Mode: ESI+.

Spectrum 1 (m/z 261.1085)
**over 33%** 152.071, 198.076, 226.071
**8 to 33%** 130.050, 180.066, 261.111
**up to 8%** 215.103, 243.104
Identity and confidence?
Likely formula C10H16N2O6 ([M+H]+, ion C10H17N2O6+). Likely class: Carboxylic acids and derivatives. Elutes at 493 s. Energy setting: 30.
Annotated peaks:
- 130.050: C5H8NO3+ loss of C5H9NO3
- 152.071: C8H10NO2+ loss of C2H7NO4
- 180.066: C9H10NO3+ loss of CH7NO3
- 198.076: C9H12NO4+ loss of CH5NO2
- 215.103: C9H15N2O4+ loss of CH2O2
- 226.071: C10H12NO5+ loss of H2O + NH3
- 261.111: C10H17N2O6+ (precursor)

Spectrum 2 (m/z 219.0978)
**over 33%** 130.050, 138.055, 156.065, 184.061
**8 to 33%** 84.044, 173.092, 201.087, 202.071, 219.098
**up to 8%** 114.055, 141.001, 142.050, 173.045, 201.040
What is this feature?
Likely formula C8H14N2O5 ([M+H]+, ion C8H15N2O5+). Likely class: Carboxylic acids and derivatives. Elutes at 491 s. Energy setting: 30.
Annotated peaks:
- 84.044: C4H6NO+ loss of C4H9NO4
- 114.055: C5H8NO2+ loss of C3H7NO3
- 130.050: C5H8NO3+ loss of C3H7NO2
- 138.055: C7H8NO2+ loss of CH7NO3
- 142.050: C6H8NO3+ loss of C2H7NO2
- 156.065: C7H10NO3+ loss of CH5NO2
- 173.045: C7H9O5+ loss of CH6N2
- 173.092: C7H13N2O3+ loss of CH2O2
- 184.061: C8H10NO4+ loss of H2O + NH3
- 201.087: C8H13N2O4+ loss of H2O
- 202.071: C8H12NO5+ loss of NH3
- 219.098: C8H15N2O5+ (precursor)

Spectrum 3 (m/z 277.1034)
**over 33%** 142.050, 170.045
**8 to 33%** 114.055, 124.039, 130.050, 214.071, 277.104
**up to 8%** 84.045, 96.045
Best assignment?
Likely formula C10H16N2O7 ([M+H]+, ion C10H17N2O7+). Likely class: Carboxylic acids and derivatives. Elutes at 492 s. Energy setting: 30.
Annotated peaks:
- 84.045: C4H6NO+ loss of C6H11NO6
- 96.045: C5H6NO+ loss of C5H11NO6
- 114.055: C5H8NO2+ loss of C5H9NO5
- 124.039: C6H6NO2+ loss of C4H11NO5
- 130.050: C5H8NO3+ loss of C5H9NO4
- 142.050: C6H8NO3+ loss of C4H9NO4
- 170.045: C7H8NO4+ loss of C3H9NO3
- 214.071: C9H12NO5+ loss of CH5NO2
- 277.104: C10H17N2O7+ (precursor)

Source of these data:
Sample origin: Arabidopsis thaliana
Mass spectrometer: Thermo Q Exactive HF hybrid Orbitrap
Run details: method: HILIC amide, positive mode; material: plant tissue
Project: Arabidopsis Nit1 knockout metabolomics
